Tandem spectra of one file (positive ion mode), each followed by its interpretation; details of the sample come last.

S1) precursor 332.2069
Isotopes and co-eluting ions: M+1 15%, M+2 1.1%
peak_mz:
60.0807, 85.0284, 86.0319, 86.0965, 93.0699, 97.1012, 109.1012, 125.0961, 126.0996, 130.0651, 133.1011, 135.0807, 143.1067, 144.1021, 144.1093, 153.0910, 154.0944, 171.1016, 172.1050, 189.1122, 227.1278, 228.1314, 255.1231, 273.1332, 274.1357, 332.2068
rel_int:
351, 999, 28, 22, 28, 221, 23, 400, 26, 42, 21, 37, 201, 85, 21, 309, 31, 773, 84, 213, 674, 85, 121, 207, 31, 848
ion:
C3H10N+, C4H5O2+, -, -, -, C7H13+, -, C8H13O+, -, C9H8N+, -, -, C8H15O2+, C7H14NO2+, -, C9H13O2+, -, C9H15O3+, -, C9H17O4+, C12H19O4+, -, C13H19O5+ (C3H11NO lost), C13H21O6+ (C3H9N lost), -, C16H30NO6+ precursor
ID: Fragments are those of a acylcarnitine. Mass fits CAR 9:1;O2, C16H29NO6, as [M+H]+. Only the carbons, unsaturation and extra oxygens of the chain are known. Observed at 365 s. CE 35.

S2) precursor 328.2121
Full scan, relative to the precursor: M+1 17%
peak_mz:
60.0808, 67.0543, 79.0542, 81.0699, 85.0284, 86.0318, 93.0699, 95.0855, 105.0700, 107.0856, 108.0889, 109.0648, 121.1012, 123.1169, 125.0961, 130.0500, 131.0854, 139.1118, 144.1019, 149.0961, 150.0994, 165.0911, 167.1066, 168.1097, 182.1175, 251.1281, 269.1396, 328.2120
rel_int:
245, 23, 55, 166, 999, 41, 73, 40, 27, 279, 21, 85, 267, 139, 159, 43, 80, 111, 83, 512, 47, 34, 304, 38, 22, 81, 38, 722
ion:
C3H10N+, -, C6H7+, C6H9+, C4H5O2+, -, C7H9+, C7H11+, -, C8H11+, -, C7H9O+, C9H13+, C9H15+, C8H13O+, C5H8NO3+, C10H11+, C9H15O+, C7H14NO2+, C10H13O+, -, -, C10H15O2+, -, -, C14H19O4+ (C3H11NO lost), -, C17H30NO5+ precursor
ID: Level 3: CAR 10:2;O | C17H29NO5 | [M+H]+. The places of the oxygens and of any double bond are not determined. Observed at 365 s. CE 35.

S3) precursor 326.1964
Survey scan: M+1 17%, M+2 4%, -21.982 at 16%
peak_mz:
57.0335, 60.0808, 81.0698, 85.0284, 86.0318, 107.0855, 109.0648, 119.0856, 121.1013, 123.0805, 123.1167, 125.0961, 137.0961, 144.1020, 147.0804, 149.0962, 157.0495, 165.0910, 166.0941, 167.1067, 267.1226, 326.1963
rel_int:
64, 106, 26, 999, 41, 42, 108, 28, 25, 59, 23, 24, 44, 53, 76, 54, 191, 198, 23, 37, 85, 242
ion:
C3H5O+, C3H10N+, -, C4H5O2+, -, C8H11+, C7H9O+, -, -, C8H11O+, -, -, C9H13O+, C7H14NO2+, C10H11O+, C10H13O+, C7H9O4+, C10H13O2+, -, -, C14H19O5+ (C3H9N lost), C17H28NO5+ precursor
ID: CAR 10:3;O, C17H27NO5, [M+H]+; acylcarnitine by its class-specific fragments. Only the carbons, unsaturation and extra oxygens of the chain are known. Observed at 366 s. CE 35.

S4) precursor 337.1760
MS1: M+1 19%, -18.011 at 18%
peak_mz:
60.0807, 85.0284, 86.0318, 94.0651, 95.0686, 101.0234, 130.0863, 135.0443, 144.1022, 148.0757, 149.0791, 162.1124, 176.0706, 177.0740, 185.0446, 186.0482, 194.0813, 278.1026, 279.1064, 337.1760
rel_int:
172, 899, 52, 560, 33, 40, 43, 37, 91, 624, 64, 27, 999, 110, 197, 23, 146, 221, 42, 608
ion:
C3H10N+, C4H5O2+, -, C6H8N+, -, C4H5O3+, C6H12NO2+, -, C7H14NO2+, C9H10NO+, -, -, C10H10NO2+, -, C8H9O5+, -, C10H12NO3+, C14H16NO5+ (C3H9N lost), -, C17H25N2O5+ precursor
ID: Likely formula C17H24N2O5 ([M+H]+, ion C17H25N2O5+). Estimated probability 0.90. Observed at 366 s. CE 35.
Chance of each structure for C17H24N2O5 [M+H]+: 0.22 C[N+](C)(C)CC(CC(=O)[O-])OC(=O)CCC(=O)Nc1ccccc1 (in silico) | 0.78 other

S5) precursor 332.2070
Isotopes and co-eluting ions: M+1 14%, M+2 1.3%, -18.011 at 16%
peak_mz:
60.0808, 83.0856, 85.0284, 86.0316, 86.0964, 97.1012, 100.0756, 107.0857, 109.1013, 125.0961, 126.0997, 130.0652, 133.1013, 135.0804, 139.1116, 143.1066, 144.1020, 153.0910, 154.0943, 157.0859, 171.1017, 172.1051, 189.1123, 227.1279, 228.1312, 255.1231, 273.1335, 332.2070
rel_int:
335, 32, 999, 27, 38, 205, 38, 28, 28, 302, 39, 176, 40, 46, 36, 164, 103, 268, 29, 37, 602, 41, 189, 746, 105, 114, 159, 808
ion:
C3H10N+, -, C4H5O2+, -, -, C7H13+, -, -, -, C8H13O+, -, C9H8N+, C10H13+, C9H11O+, -, C8H15O2+, C7H14NO2+, C9H13O2+, -, -, C9H15O3+, -, C9H17O4+, C12H19O4+, -, C13H19O5+ (C3H11NO lost), C13H21O6+ (C3H9N lost), C16H30NO6+ precursor
ID: Lipid: CAR 9:1;O2 (C16H29NO6, [M+H]+). Observed at 366 s. CE 35.

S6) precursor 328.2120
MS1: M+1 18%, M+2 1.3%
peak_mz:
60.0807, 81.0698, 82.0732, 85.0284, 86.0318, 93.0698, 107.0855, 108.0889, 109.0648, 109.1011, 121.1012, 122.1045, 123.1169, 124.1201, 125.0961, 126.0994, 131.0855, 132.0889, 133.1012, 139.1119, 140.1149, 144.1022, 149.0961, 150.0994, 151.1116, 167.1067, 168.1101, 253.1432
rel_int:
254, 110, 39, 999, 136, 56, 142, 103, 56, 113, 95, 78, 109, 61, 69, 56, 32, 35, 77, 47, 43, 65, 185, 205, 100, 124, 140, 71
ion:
C3H10N+, C6H9+, -, C4H5O2+, -, C7H9+, C8H11+, -, C7H9O+, C8H13+, C9H13+, -, C9H15+, -, C8H13O+, -, -, -, C10H13+, C9H15O+, -, C7H14NO2+, C10H13O+, -, C10H15O+, C10H15O2+, -, C14H21O4+ (C3H9NO lost)
ID: Lipid: CAR 10:2;O (C17H29NO5, [M+H]+). Observed at 367 s. CE 35.

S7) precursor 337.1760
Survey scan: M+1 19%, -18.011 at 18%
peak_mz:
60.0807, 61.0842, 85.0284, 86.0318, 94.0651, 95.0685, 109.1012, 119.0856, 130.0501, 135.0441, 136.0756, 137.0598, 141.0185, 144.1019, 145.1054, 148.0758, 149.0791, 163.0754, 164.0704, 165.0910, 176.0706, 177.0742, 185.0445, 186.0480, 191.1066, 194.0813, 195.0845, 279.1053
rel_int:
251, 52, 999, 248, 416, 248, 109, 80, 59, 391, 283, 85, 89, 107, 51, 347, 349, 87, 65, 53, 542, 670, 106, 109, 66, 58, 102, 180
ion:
C3H10N+, -, C4H5O2+, -, C6H8N+, -, C8H13+, C9H11+, C5H8NO3+, C8H7O2+, C8H10NO+, C8H9O2+, C6H5O4+, C7H14NO2+, -, C9H10NO+, -, C10H11O2+, C9H10NO2+, C10H13O2+, C10H10NO2+, -, C8H9O5+, -, C12H15O2+, C10H12NO3+, -, -
ID: Composition C17H25N2O5+; not identified further. Another ion of the same compound would help confirm this. Estimated probability 0.95. Observed at 367 s. CE 35.

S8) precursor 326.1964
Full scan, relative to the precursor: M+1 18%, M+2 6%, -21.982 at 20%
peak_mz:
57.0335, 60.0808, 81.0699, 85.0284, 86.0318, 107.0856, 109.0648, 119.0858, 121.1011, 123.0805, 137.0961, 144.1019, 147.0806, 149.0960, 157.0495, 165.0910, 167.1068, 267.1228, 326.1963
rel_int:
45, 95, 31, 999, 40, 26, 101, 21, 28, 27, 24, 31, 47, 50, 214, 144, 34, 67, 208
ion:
C3H5O+, C3H10N+, -, C4H5O2+, -, -, C7H9O+, -, -, -, -, -, C10H11O+, C10H13O+, C7H9O4+, C10H13O2+, -, C14H19O5+ (C3H9N lost), C17H28NO5+ precursor
ID: Fragments are those of a acylcarnitine. Mass fits CAR 10:3;O, C17H27NO5, as [M+H]+. Only the carbons, unsaturation and extra oxygens of the chain are known. Observed at 367 s. CE 35.

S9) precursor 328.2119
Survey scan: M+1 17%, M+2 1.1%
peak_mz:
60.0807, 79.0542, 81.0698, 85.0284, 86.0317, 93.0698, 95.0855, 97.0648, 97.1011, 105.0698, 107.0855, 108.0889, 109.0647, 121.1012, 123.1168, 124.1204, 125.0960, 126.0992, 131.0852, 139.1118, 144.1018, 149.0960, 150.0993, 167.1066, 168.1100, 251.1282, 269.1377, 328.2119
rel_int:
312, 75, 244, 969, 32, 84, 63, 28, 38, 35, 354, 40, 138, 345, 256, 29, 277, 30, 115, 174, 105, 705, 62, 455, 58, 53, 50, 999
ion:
C3H10N+, C6H7+, C6H9+, C4H5O2+, -, C7H9+, C7H11+, -, -, -, C8H11+, -, C7H9O+, C9H13+, C9H15+, -, C8H13O+, -, C10H11+, C9H15O+, C7H14NO2+, C10H13O+, -, C10H15O2+, -, C14H19O4+ (C3H11NO lost), C14H21O5+ (C3H9N lost), C17H30NO5+ precursor
ID: CAR 10:2;O, C17H29NO5, [M+H]+; acylcarnitine by its class-specific fragments. Only the carbons, unsaturation and extra oxygens of the chain are known. Observed at 367 s. CE 35.

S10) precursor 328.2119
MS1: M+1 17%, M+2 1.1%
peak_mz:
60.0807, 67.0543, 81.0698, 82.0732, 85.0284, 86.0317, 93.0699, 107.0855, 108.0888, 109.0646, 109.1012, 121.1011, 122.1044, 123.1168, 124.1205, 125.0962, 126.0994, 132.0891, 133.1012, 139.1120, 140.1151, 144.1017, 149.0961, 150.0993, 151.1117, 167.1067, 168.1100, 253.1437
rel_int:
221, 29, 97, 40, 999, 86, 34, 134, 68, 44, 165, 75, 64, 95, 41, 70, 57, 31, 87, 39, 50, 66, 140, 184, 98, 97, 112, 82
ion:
C3H10N+, -, C6H9+, -, C4H5O2+, -, -, C8H11+, -, C7H9O+, C8H13+, C9H13+, -, C9H15+, -, C8H13O+, -, -, C10H13+, -, -, C7H14NO2+, C10H13O+, -, C10H15O+, C10H15O2+, -, C14H21O4+ (C3H9NO lost)
ID: Fragments are those of a acylcarnitine. Mass fits CAR 10:2;O, C17H29NO5, as [M+H]+. The places of the oxygens and of any double bond are not determined. Observed at 367 s. CE 35.

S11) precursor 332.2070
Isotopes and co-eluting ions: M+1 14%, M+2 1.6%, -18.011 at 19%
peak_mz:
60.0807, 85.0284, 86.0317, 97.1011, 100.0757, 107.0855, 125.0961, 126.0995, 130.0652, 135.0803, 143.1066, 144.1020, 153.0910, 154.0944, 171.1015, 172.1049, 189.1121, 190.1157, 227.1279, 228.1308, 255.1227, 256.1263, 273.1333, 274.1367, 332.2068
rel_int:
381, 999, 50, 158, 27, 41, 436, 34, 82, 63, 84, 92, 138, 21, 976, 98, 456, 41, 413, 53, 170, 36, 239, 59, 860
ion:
C3H10N+, C4H5O2+, -, C7H13+, -, C8H11+, C8H13O+, -, C9H8N+, C9H11O+, C8H15O2+, C7H14NO2+, C9H13O2+, -, C9H15O3+, -, C9H17O4+, -, C12H19O4+, -, C13H19O5+ (C3H11NO lost), -, C13H21O6+ (C3H9N lost), -, C16H30NO6+ precursor
ID: Lipid: CAR 9:1;O2 (C16H29NO6, [M+H]+). Only the carbons, unsaturation and extra oxygens of the chain are known. Observed at 367 s. CE 35.

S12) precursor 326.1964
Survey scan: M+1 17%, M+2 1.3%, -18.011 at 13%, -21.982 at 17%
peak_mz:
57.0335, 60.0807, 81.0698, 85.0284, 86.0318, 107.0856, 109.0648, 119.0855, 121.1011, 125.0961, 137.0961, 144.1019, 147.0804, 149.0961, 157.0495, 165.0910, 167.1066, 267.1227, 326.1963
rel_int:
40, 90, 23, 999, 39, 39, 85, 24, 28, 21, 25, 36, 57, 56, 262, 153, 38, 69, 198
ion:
-, C3H10N+, -, C4H5O2+, -, -, C7H9O+, -, -, -, -, -, C10H11O+, C10H13O+, C7H9O4+, C10H13O2+, -, C14H19O5+ (C3H9N lost), C17H28NO5+ precursor
ID: CAR 10:3;O, C17H27NO5, [M+H]+; acylcarnitine by its class-specific fragments. Only the carbons, unsaturation and extra oxygens of the chain are known. Observed at 367 s. CE 35.

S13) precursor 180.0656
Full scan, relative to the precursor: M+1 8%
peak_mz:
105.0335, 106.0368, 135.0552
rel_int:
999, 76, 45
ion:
C7H5O+ (C2H5NO2 lost), -, -
ID: Composition C9H10NO3+; not identified further. Estimated probability 1.00. Observed at 367 s. CE 35.

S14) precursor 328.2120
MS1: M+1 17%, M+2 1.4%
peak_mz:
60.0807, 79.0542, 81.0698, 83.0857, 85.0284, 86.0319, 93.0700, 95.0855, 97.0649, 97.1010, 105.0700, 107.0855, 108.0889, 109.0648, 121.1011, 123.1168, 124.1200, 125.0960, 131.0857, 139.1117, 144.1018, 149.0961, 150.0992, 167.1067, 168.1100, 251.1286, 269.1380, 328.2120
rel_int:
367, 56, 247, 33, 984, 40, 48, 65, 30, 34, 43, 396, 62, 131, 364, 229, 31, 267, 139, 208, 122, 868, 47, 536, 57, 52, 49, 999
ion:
C3H10N+, C6H7+, C6H9+, -, C4H5O2+, -, C7H9+, C7H11+, -, -, C8H9+, C8H11+, -, C7H9O+, C9H13+, C9H15+, -, C8H13O+, C10H11+, C9H15O+, C7H14NO2+, C10H13O+, -, C10H15O2+, -, C14H19O4+ (C3H11NO lost), C14H21O5+ (C3H9N lost), C17H30NO5+ precursor
ID: CAR 10:2;O, C17H29NO5, [M+H]+; acylcarnitine by its class-specific fragments. Only the carbons, unsaturation and extra oxygens of the chain are known. Observed at 368 s. CE 35.

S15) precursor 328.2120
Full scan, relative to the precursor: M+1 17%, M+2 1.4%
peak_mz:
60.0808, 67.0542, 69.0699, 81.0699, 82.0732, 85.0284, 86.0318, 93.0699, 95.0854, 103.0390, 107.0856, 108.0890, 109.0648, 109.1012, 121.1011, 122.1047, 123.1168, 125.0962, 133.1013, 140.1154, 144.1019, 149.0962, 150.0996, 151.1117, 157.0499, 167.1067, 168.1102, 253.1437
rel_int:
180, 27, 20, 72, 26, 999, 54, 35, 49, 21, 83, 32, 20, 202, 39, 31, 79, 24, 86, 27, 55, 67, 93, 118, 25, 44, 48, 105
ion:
C3H10N+, -, -, C6H9+, -, C4H5O2+, -, -, C7H11+, -, C8H11+, -, -, C8H13+, -, -, C9H15+, -, C10H13+, -, C7H14NO2+, C10H13O+, -, C10H15O+, -, C10H15O2+, -, C14H21O4+ (C3H9NO lost)
ID: Fragments are those of a acylcarnitine. Mass fits CAR 10:2;O, C17H29NO5, as [M+H]+. The places of the oxygens and of any double bond are not determined. Observed at 368 s. CE 35.

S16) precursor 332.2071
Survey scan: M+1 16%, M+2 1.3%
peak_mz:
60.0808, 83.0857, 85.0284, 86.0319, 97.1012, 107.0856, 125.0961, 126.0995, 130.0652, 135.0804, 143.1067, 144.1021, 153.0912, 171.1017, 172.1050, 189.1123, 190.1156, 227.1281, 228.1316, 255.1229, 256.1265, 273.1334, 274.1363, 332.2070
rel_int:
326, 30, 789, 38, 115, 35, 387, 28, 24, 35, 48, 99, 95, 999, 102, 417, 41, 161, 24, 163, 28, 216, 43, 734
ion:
C3H10N+, -, C4H5O2+, -, C7H13+, -, C8H13O+, -, -, -, C8H15O2+, C7H14NO2+, C9H13O2+, C9H15O3+, -, C9H17O4+, -, C12H19O4+, -, C13H19O5+ (C3H11NO lost), -, C13H21O6+ (C3H9N lost), -, C16H30NO6+ precursor
ID: [M+H]+ of CAR 9:1;O2, C16H29NO6 (rule-based lipid annotation). Observed at 368 s. CE 35.

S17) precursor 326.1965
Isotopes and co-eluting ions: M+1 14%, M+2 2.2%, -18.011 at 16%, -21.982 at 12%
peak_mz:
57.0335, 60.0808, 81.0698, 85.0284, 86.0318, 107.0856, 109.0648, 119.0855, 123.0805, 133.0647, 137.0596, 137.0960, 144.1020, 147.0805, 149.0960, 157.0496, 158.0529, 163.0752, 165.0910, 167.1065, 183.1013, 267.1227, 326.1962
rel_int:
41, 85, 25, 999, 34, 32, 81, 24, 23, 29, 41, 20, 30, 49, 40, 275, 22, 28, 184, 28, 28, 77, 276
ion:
C3H5O+, C3H10N+, -, C4H5O2+, -, -, C7H9O+, -, -, -, C8H9O2+, -, -, C10H11O+, -, C7H9O4+, -, -, C10H13O2+, -, -, C14H19O5+ (C3H9N lost), C17H28NO5+ precursor
ID: Fragments are those of a acylcarnitine. Mass fits CAR 10:3;O, C17H27NO5, as [M+H]+. Observed at 368 s. CE 35.

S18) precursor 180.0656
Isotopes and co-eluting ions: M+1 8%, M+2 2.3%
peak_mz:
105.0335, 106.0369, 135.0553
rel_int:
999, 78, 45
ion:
C7H5O+ (C2H5NO2 lost), -, -
ID: Composition C9H10NO3+; not identified further. Likely class: Benzene and substituted derivatives. Estimated probability 1.00. Observed at 369 s. CE 35.

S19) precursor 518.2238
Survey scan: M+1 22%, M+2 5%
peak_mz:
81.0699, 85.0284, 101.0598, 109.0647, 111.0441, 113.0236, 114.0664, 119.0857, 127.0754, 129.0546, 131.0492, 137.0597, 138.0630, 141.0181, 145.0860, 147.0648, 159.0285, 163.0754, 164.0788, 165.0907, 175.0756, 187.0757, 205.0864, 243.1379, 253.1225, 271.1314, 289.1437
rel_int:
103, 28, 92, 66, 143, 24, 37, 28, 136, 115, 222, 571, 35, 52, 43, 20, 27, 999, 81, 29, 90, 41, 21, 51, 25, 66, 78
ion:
C6H9+, -, C5H9O2+, C7H9O+, C6H7O2+, -, -, -, C7H11O2+, C6H9O3+, C9H7O+, C8H9O2+, -, C6H5O4+, C7H13O3+, -, -, C10H11O2+, -, -, C11H11O2+, C12H11O2+, -, C16H19O2+, -, -, C17H21O4+
ID: Likely formula C23H32O12 ([M+NH4]+, ion C23H36NO12+). Estimated probability 0.93. Observed at 369 s. CE 35.

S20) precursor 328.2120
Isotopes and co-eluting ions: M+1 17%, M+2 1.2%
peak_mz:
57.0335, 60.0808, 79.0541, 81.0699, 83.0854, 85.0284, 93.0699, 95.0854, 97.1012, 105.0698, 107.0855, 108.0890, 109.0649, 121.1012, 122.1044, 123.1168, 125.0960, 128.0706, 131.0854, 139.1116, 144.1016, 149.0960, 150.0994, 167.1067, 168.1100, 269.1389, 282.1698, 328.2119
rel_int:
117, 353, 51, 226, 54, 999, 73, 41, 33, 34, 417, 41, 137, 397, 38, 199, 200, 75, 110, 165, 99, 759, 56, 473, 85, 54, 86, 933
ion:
C3H5O+, C3H10N+, C6H7+, C6H9+, C6H11+, C4H5O2+, C7H9+, C7H11+, -, -, C8H11+, -, C7H9O+, C9H13+, -, C9H15+, C8H13O+, C6H10NO2+, C10H11+, C9H15O+, C7H14NO2+, C10H13O+, -, C10H15O2+, -, C14H21O5+ (C3H9N lost), C15H24NO4+ (C2H6O lost), C17H30NO5+ precursor
ID: Lipid: CAR 10:2;O (C17H29NO5, [M+H]+). The places of the oxygens and of any double bond are not determined. Observed at 369 s. CE 35.

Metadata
Instrument: Thermo Orbitrap Exploris 480
Preparation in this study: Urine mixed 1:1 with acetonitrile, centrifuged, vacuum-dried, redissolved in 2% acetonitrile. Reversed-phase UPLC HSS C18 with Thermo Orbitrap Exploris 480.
Sample: run type: pooled QC; sample source: Solvent Mixture; chromatography: Reversed phase; ACQUITY UPLC HSS C18 (100 x 2.1mm,1.8um)
Data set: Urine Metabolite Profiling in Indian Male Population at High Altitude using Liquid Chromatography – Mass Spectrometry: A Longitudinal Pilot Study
